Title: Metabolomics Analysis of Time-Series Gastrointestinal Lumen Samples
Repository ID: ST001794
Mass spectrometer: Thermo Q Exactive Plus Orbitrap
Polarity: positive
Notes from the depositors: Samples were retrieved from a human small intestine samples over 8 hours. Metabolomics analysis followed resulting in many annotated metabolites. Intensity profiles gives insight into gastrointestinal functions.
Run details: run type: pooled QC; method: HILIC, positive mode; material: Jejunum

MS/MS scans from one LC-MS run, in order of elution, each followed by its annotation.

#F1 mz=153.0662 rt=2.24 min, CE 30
153.066 (100, precursor), 126.056 (1, C6H8NO2+ (loss of HCN)), 122.024 (1, C6H4NO2+ (loss of CH5N)), 110.060 (1, C6H8NO+ (loss of HNCO)), 136.040 (1, C7H6NO2+ (loss of NH3))
Annotation: C7H8N2O2, seen as [M+H]+; assigned to N1-Methyl-2-pyridone-5-carboxamide, Cn1cc(C(N)=O)ccc1=O. Confidence 0.94.
Structure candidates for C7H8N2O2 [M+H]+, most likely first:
94% N1-Methyl-2-pyridone-5-carboxamide, Cn1cc(C(N)=O)ccc1=O
6% none of these

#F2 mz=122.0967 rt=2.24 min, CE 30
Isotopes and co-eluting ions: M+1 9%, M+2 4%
122.097 (100, precursor), 79.054 (1, C6H7+ (loss of C2H5N)), 81.070 (1, C6H9+ (loss of C2H3N)), 107.073 (1, C7H9N+•)
Annotation: The ion is C8H12N+. Confidence 1.00.

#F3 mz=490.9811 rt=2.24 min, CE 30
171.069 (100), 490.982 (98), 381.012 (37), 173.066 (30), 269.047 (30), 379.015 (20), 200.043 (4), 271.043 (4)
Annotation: Unassigned.

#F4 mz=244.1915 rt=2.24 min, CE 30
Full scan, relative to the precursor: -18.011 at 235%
226.181 (100, C13H24NO2+ (loss of H2O)), 163.149 (45, C12H19+ (loss of CH7NO3)), 181.159 (36, C12H21O+ (loss of CH5NO2)), 81.070 (28, C6H9+), 83.086 (25, C6H11+), 97.101 (16, C7H13+), 180.176 (15, C12H22N+ (loss of CH2O2 + H2O)), 100.076 (12, C5H10NO+), 121.101 (11, C9H13+), 69.070 (11, C5H9+), 95.085 (10, C7H11+), 111.081 (9, C7H11O+), 107.085 (9, C8H11+), 55.055 (8, C4H7+), 62.931 (8), 125.128 (7), 180.984 (6)
Annotation: Ion C13H26NO3+, likely [M+H]+ of C13H25NO3; structure open. Class: Fatty Acyls. Confidence 0.95.
Structure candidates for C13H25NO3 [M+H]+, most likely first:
16% 12-formamidododecanoic acid, O=CNCCCCCCCCCCCC(=O)O
9% N-Undecanoylglycine, CCCCCCCCCCC(=O)NCC(=O)O
3% 13-amino-13-oxotridecanoic acid, NC(=O)CCCCCCCCCCCC(=O)O (in silico)
72% none of these

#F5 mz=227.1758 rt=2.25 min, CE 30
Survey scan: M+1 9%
100.112 (100, C6H14N+), 227.176 (60, precursor), 209.165 (27, C12H21N2O+ (loss of H2O)), 210.186 (12), 197.101 (6), 83.086 (6, C6H11+)
Annotation: The ion is C12H23N2O2+. Confidence 1.00.

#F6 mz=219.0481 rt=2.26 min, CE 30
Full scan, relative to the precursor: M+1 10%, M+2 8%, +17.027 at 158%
219.048 (100, precursor), 141.001 (96, C6H5O2S+ (loss of C6H6)), 95.049 (64, C6H7O+), 105.045 (23), 53.039 (16, C4H5+), 77.039 (4, C6H5+), 89.060 (3)
Annotation: Ion C12H11O2S+, likely [M+H]+ of C12H10O2S; structure open. Class: Benzene and substituted derivatives. Confidence 1.00.
Structure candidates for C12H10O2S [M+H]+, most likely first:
45% Diphenylsulfone, O=S(=O)(c1ccccc1)c1ccccc1
55% none of these

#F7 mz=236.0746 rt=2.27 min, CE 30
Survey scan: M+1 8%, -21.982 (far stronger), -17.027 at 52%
219.048 (100, C12H11O2S+ (loss of NH3)), 141.001 (27, C6H5O2S+ (piece *S(=O)(=O)c1ccccc1)), 218.083 (21), 95.049 (7, C6H7O+), 190.086 (7, C11H12NO2+ (loss of CH2S)), 215.216 (6)
Annotation: C12H10O2S, seen as [M+NH4]+; assigned to Diphenylsulfone, O=S(=O)(c1ccccc1)c1ccccc1. Class: Benzene and substituted derivatives. Confidence 0.94.
Structure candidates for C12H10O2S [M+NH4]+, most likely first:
94% Diphenylsulfone, O=S(=O)(c1ccccc1)c1ccccc1
6% none of these

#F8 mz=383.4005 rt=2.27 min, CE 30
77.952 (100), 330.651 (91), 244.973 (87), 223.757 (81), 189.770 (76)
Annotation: No confident match or formula.

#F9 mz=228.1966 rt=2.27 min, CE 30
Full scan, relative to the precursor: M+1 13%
95.086 (100, C7H11+), 175.149 (75, C13H19+ (loss of 2 H2O + NH3)), 109.101 (68, C8H13+), 83.086 (60, C6H11+), 81.070 (46, C6H9+), 193.159 (37, C13H21O+ (loss of H2O + NH3)), 97.101 (36, C7H13+), 67.055 (36, C5H7+), 55.055 (19, C4H7+), 100.112 (18, C6H14N+), 101.116 (18), 69.070 (17, C5H9+), 141.001 (17), 133.102 (16, C10H13+ (loss of C3H13NO2)), 111.081 (16, C7H11O+), 119.086 (15, C9H11+), 228.200 (12), 211.170 (9, C13H23O2+ (loss of NH3)), 97.065 (9, C6H9O+), 107.086 (8, C8H11+), 121.101 (8, C9H13+), 151.149 (8, C11H19+ (loss of C2H7NO2)), 172.043 (7), 147.118 (7, C11H15+ (loss of C2H11NO2)), 93.070 (7, C7H9+), 210.168 (7), 71.049 (6, C4H7O+), 85.065 (6, C5H9O+), 170.028 (5), 111.117 (5, C8H15+), 149.133 (5, C11H17+ (loss of C2H9NO2)), 129.091 (4, C7H13O2+ (loss of C6H13N)), 210.112 (4), 141.091 (4), 74.072 (3), 79.055 (3)
Annotation: The ion is C13H26NO2+. Confidence 1.00.

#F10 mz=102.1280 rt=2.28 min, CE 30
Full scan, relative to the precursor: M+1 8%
102.128 (100, precursor), 60.081 (36, C3H10N+ (loss of C3H6)), 74.097 (11, C4H12N+ (loss of C2H4)), 58.066 (4, C3H8N+ (loss of C3H8)), 74.060 (2), 72.081 (1), 57.070 (1)
Annotation: The ion is C6H16N+. Class: Organonitrogen compounds. Confidence 1.00.

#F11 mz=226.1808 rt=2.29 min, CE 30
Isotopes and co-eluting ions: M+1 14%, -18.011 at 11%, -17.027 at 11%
81.070 (100, C6H9+), 226.180 (89, precursor), 95.086 (88, C7H11+), 173.133 (86, C13H17+ (loss of 2 H2O + NH3)), 107.086 (61, C8H11+), 163.149 (46, C12H19+ (loss of CH5NO2)), 131.086 (44, C10H11+ (loss of C3H13NO2)), 209.155 (44, C13H21O2+ (loss of NH3)), 67.054 (33, C5H7+), 180.175 (33, C12H22N+ (loss of CH2O2)), 191.143 (31, C13H19O+ (loss of H2O + NH3)), 93.070 (30, C7H9+), 83.085 (29, C6H11+), 111.080 (22, C7H11O+), 149.133 (22, C11H17+ (loss of C2H7NO2)), 147.117 (20, C11H15+ (loss of C2H9NO2)), 121.102 (13, C9H13+), 69.070 (13, C5H9+), 109.101 (11, C8H13+), 97.101 (9, C7H13+), 97.065 (9, C6H9O+), 91.054 (8, C7H7+), 181.172 (8), 55.054 (8, C4H7+), 208.097 (7), 83.049 (7, C5H7O+), 187.827 (5), 128.108 (5, C7H14NO+ (loss of C6H10O)), 111.143 (5)
Annotation: The ion is C13H24NO2+. Confidence 1.00.

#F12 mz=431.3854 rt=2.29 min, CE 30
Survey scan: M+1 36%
81.070 (100, C6H9+), 70.065 (91, C4H8N+), 95.086 (88, C7H11+), 83.085 (63, C6H11+), 109.102 (48, C8H13+), 93.070 (43, C7H9+)
Annotation: Formula only (level 4): ion C24H51N2O4+; adduct uncertain.

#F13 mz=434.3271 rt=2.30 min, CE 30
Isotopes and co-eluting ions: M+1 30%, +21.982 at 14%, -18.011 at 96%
416.317 (100, C26H42NO3+ (loss of H2O)), 76.039 (77, C2H6NO2+), 323.274 (45, C24H35+), 341.285 (42, C24H37O+ (loss of C2H7NO3)), 121.102 (10, C9H13+), 57.083 (8)
Annotation: The ion is C26H44NO4+. Class: Steroids and steroid derivatives. Confidence 1.00.

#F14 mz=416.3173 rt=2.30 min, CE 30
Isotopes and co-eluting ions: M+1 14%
416.317 (100, precursor), 76.039 (82, C2H6NO2+), 323.274 (52, C24H35+ (loss of C2H7NO3)), 341.286 (45), 119.086 (24, C9H11+), 85.065 (15, C5H9O+), 149.133 (14, C11H17+), 120.089 (13), 135.117 (12, C10H15+), 107.085 (10, C8H11+), 81.070 (10, C6H9+), 213.164 (10, C16H21+), 121.101 (10, C9H13+), 95.086 (10, C7H11+), 163.148 (9, C12H19+), 109.101 (9, C8H13+), 159.118 (9, C12H15+), 161.133 (6, C12H17+), 227.180 (5, C17H23+), 158.082 (5, C7H12NO3+), 215.180 (5, C16H23+), 189.165 (4, C14H21+), 187.148 (4, C14H19+), 147.117 (4, C11H15+), 173.131 (4), 177.127 (4, C12H17O+), 203.179 (4, C15H23+), 252.160 (4, C14H22NO3+), 175.148 (3, C13H19+), 93.070 (3), 191.143 (3), 172.098 (3), 226.145 (3), 199.148 (3), 155.992 (2)
Annotation: The ion is C26H42NO3+. May be an in-source fragment. Confidence 1.00.

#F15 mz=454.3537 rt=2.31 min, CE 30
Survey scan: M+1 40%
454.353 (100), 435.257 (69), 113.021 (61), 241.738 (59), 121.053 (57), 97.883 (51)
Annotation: No annotation.

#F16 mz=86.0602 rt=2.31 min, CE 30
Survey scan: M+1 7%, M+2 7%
86.060 (100, precursor), 69.034 (6, C4H5O+ (loss of NH3)), 69.070 (1)
Annotation: The ion is C4H8NO+. Confidence 1.00.

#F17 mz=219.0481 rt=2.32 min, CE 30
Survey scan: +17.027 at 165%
141.001 (100, C6H5O2S+ (loss of C6H6)), 219.048 (95, precursor), 95.049 (74, C6H7O+), 105.045 (23), 53.039 (15, C4H5+), 89.060 (8)
Annotation: The ion is C12H11O2S+. Confidence 1.00.

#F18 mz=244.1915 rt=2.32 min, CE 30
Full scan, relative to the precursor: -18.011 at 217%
226.181 (100, C13H24NO2+ (loss of H2O)), 163.148 (43, C12H19+ (loss of CH7NO3)), 181.159 (28, C12H21O+ (loss of CH5NO2)), 83.086 (26, C6H11+), 97.101 (23, C7H13+), 81.070 (14, C6H9+), 69.070 (11, C5H9+), 95.086 (10, C7H11+), 244.191 (10, precursor), 201.084 (10), 121.101 (10, C9H13+), 180.176 (9, C12H22N+ (loss of CH2O2 + H2O)), 163.099 (9), 134.843 (7), 173.131 (6), 133.142 (6)
Annotation: Ion C13H26NO3+, likely [M+H]+ of C13H25NO3; structure open. Class: Fatty Acyls. Confidence 0.95.
Structure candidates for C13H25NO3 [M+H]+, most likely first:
16% 12-formamidododecanoic acid, O=CNCCCCCCCCCCCC(=O)O
9% N-Undecanoylglycine, CCCCCCCCCCC(=O)NCC(=O)O
3% 13-amino-13-oxotridecanoic acid, NC(=O)CCCCCCCCCCCC(=O)O (in silico)
72% none of these
